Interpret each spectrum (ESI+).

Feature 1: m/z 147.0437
84.0429 -> I=4 / 85.0665 -> I=4 / 117.0341 -> I=3 [C8H5O+ (loss of CH2O)] / 118.0585 -> I=3 / 119.0491 -> I=38 [C8H7O+ (loss of CO)] / 123.9729 -> I=4
124.9743 -> I=3 / 131.9582 -> I=4 / 147.0441 -> I=100 [C9H7O2+ (precursor)]
Interpretation: Composition C9H7O2+; not identified further. Estimated probability 0.98. Elutes at 1.3 min.

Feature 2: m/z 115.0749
90.9483 -> I=11 / 97.0639 -> I=32 [C6H9O+ (loss of H2O)] / 115.0759 -> I=100 [C6H11O2+ (precursor)]
Interpretation: Likely formula C6H10O2 ([M+H]+, ion C6H11O2+). Estimated probability 0.92. Elutes at 1.3 min.
Structure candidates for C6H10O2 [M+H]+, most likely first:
  0.18 Hexane-2,5-dione, CC(=O)CCC(C)=O
  0.04 5-Hexanolide, CC1CCCC(=O)O1
  0.03 Gamma-Caprolactone, CCC1CCC(=O)O1
  0.75 none of these

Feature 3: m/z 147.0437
89.0610 -> I=7 / 91.0530 -> I=13 [C7H7+ (loss of C2O2)] / 112.9694 -> I=8 / 119.0481 -> I=36 [C8H7O+ (loss of CO)] / 128.9468 -> I=7 / 131.9754 -> I=7
132.9464 -> I=4 / 147.0439 -> I=100 [C9H7O2+ (precursor)]
Interpretation: Composition C9H7O2+; not identified further. Estimated probability 0.90. Elutes at 1.3 min.

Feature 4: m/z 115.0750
90.9520 -> I=14 / 95.0497 -> I=4 / 97.0631 -> I=37 [C6H9O+ (loss of H2O)] / 115.0747 -> I=100 [C6H11O2+ (precursor)]
Interpretation: Likely formula C6H10O2 ([M+H]+, ion C6H11O2+). Estimated probability 0.96. Elutes at 1.6 min.
Structure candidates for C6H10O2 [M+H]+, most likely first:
  0.30 Gamma-Caprolactone, CCC1CCC(=O)O1
  0.04 Adipaldehyde, O=CCCCCC=O
  0.03 3-hydroperoxyhexa-1,5-diene, C=CCC(C=C)OO
  0.63 none of these

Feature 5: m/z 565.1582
85.0283 -> I=14 [C4H5O2+] / 185.0274 -> I=15 [C4H9O8+] / 214.0659 -> I=12 / 222.1501 -> I=14 / 266.0531 -> I=14 / 271.0649 -> I=26 [C8H15O10+]
283.0540 -> I=27 / 284.0658 -> I=38 / 285.0811 -> I=12 [C9H17O10+] / 289.0998 -> I=12 [C23H13+] / 295.0641 -> I=16 [C10H15O10+] / 313.0158 -> I=13 [C12H9O10+]
313.0700 -> I=100 [C17H13O6+] / 314.0684 -> I=15 / 323.0893 -> I=12 [C19H15O5+] / 337.0748 -> I=28 [C12H17O11+] / 343.0847 -> I=16 [C11H19O12+] / 365.1223 -> I=13 [C18H21O8+]
367.0457 -> I=14 / 367.0834 -> I=16 [C13H19O12+] / 369.1301 -> I=12 [C21H21O6+] / 397.0979 -> I=18 [C14H21O13+] / 415.1006 -> I=48 [C21H19O9+] / 416.1080 -> I=16
433.1169 -> I=73 / 434.1159 -> I=16 / 527.2579 -> I=15 / 565.1559 -> I=89 [C26H29O14+ (precursor)]
Interpretation: Likely formula C26H28O14 ([M+H]+, ion C26H29O14+). Estimated probability 0.98. Elutes at 1.8 min.

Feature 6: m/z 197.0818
129.9961 -> I=14 / 137.0601 -> I=100 [C8H9O2+ (loss of C2H4O2)] / 179.0676 -> I=60 / 193.9715 -> I=5 / 197.0791 -> I=14 [C10H13O4+ (precursor)]
Interpretation: Likely formula C10H12O4 ([M+H]+, ion C10H13O4+). Estimated probability 0.91. Elutes at 1.9 min.
Structure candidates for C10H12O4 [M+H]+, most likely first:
  0.30 4Hydroxy3MEthoxyPhenylPropionic acid, COc1cc(CCC(=O)O)ccc1O
  0.70 none of these

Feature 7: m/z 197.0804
126.0455 -> I=15 / 137.0586 -> I=91 [C8H9O2+ (loss of C2H4O2)] / 146.0343 -> I=10 / 151.0764 -> I=10 / 156.9680 -> I=6 / 173.9941 -> I=5
179.0707 -> I=100 [C10H11O3+ (loss of H2O)] / 180.0763 -> I=19 / 181.0706 -> I=8 / 188.0252 -> I=14 / 197.0808 -> I=24 [C10H13O4+ (precursor)]
Interpretation: Composition C10H13O4+; not identified further. Estimated probability 1.00. Elutes at 1.9 min.

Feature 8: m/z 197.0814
93.0731 -> I=11 / 137.0579 -> I=100 [C8H9O2+ (loss of C2H4O2)] / 137.0955 -> I=8 / 138.0633 -> I=7 / 152.0709 -> I=7 / 173.9823 -> I=9
179.0693 -> I=92 [C10H11O3+ (loss of H2O)] / 179.0957 -> I=9 / 180.0820 -> I=20 / 180.1075 -> I=8 / 197.0807 -> I=19 [C10H13O4+ (precursor)]
Interpretation: Likely formula C10H12O4 ([M+H]+, ion C10H13O4+). Estimated probability 0.95. Elutes at 1.9 min.
Structure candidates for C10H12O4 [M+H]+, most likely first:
  0.29 4Hydroxy3MEthoxyPhenylPropionic acid, COc1cc(CCC(=O)O)ccc1O
  0.07 COc1ccc(CCC(=O)O)cc1O
  0.64 none of these

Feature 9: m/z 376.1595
137.0621 -> I=67 / 147.0416 -> I=7 / 176.0361 -> I=8 / 179.0722 -> I=48 / 197.0814 -> I=100 [C10H13O4+] / 198.0771 -> I=5 [C9H12NO4+]
199.1009 -> I=13 / 202.9677 -> I=11 / 209.0235 -> I=11 / 219.0204 -> I=7 / 219.1113 -> I=10 / 236.0363 -> I=11
245.1492 -> I=11 / 247.1346 -> I=9 / 253.0383 -> I=6 / 260.9810 -> I=8 / 263.0045 -> I=8 / 263.0635 -> I=10
264.0535 -> I=7 / 269.1036 -> I=8 / 275.0392 -> I=11 [C10H11O9+] / 324.0694 -> I=5 / 328.8376 -> I=10 / 357.1318 -> I=8
363.0747 -> I=10 / 376.1633 -> I=6 [C16H26NO9+ (precursor)]
Interpretation: Composition C16H26NO9+; not identified further. Estimated probability 0.99. Elutes at 1.9 min.

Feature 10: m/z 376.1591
83.0482 -> I=8 [C5H7O+] / 85.0268 -> I=17 [C4H5O2+] / 137.0611 -> I=27 / 138.0610 -> I=8 / 145.0530 -> I=7 / 147.0441 -> I=19 [C9H7O2+]
157.1016 -> I=6 [C12H13+] / 165.0538 -> I=7 [C9H9O3+] / 179.0683 -> I=43 [C10H11O3+] / 197.0822 -> I=100 / 198.0852 -> I=6 / 204.9152 -> I=5
211.9724 -> I=8 / 220.8829 -> I=4 / 222.0336 -> I=8 / 230.8817 -> I=5 / 233.0192 -> I=8 / 251.0617 -> I=6
264.0901 -> I=5 / 289.0656 -> I=7 / 299.1154 -> I=6 / 307.0451 -> I=4 / 307.9240 -> I=3 / 331.1227 -> I=6
333.1603 -> I=10 / 361.0382 -> I=3
Interpretation: Composition C16H26NO9+; not identified further. Estimated probability 0.99. Elutes at 2.0 min.

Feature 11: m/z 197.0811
137.0588 -> I=100 [C8H9O2+ (loss of C2H4O2)] / 138.0636 -> I=16 / 179.0710 -> I=84 [C10H11O3+ (loss of H2O)] / 180.0720 -> I=4 / 183.1518 -> I=4 / 197.0798 -> I=14 [C10H13O4+ (precursor)]
Interpretation: Likely formula C10H12O4 ([M+H]+, ion C10H13O4+). Estimated probability 0.98. Elutes at 2.0 min.
Structure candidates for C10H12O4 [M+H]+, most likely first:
  0.30 4Hydroxy3MEthoxyPhenylPropionic acid, COc1cc(CCC(=O)O)ccc1O
  0.07 COc1ccc(CCC(=O)O)cc1O
  0.63 none of these

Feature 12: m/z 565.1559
165.0160 -> I=5 / 177.1179 -> I=6 / 227.0726 -> I=4 / 267.0623 -> I=6 [C16H11O4+] / 271.0631 -> I=4 [C8H15O10+] / 283.0597 -> I=61 [C16H11O5+]
284.0638 -> I=18 / 285.0749 -> I=4 [C16H13O5+] / 295.0615 -> I=13 [C17H11O5+] / 309.0791 -> I=6 [C11H17O10+] / 313.0707 -> I=100 [C17H13O6+] / 314.0719 -> I=19
315.0895 -> I=6 [C10H19O11+] / 323.0882 -> I=4 / 325.0682 -> I=4 [C18H13O6+] / 337.0716 -> I=24 [C19H13O6+] / 338.0720 -> I=5 / 350.0714 -> I=7
351.0886 -> I=5 [C13H19O11+] / 367.0799 -> I=11 [C20H15O7+] / 379.0802 -> I=25 / 394.1063 -> I=6 / 397.0899 -> I=23 [C21H17O8+] / 415.1031 -> I=20 [C21H19O9+]
416.1109 -> I=13 / 433.1144 -> I=60 [C21H21O10+] / 434.1161 -> I=14 / 565.1559 -> I=40 [C26H29O14+ (precursor)]
Interpretation: Likely formula C26H28O14 ([M+H]+, ion C26H29O14+). Estimated probability 0.92. Elutes at 2.2 min.
Structure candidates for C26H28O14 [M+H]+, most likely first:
  0.33 O=c1cc(-c2ccc(O)cc2)oc2c(C3OC(CO)C(O)C(O)C3OC3OCC(O)C(O)C3O)c(O)cc(O)c12
  0.13 Isovitexin 2''-O-arabinoside, O=c1cc(-c2ccc(O)cc2)oc2cc(O)c(C3OC(CO)C(O)C(O)C3OC3OCC(O)C(O)C3O)c(O)c12
  0.54 none of these

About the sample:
Organism: Citrus medica
Acquired on: maXis 4G
Sample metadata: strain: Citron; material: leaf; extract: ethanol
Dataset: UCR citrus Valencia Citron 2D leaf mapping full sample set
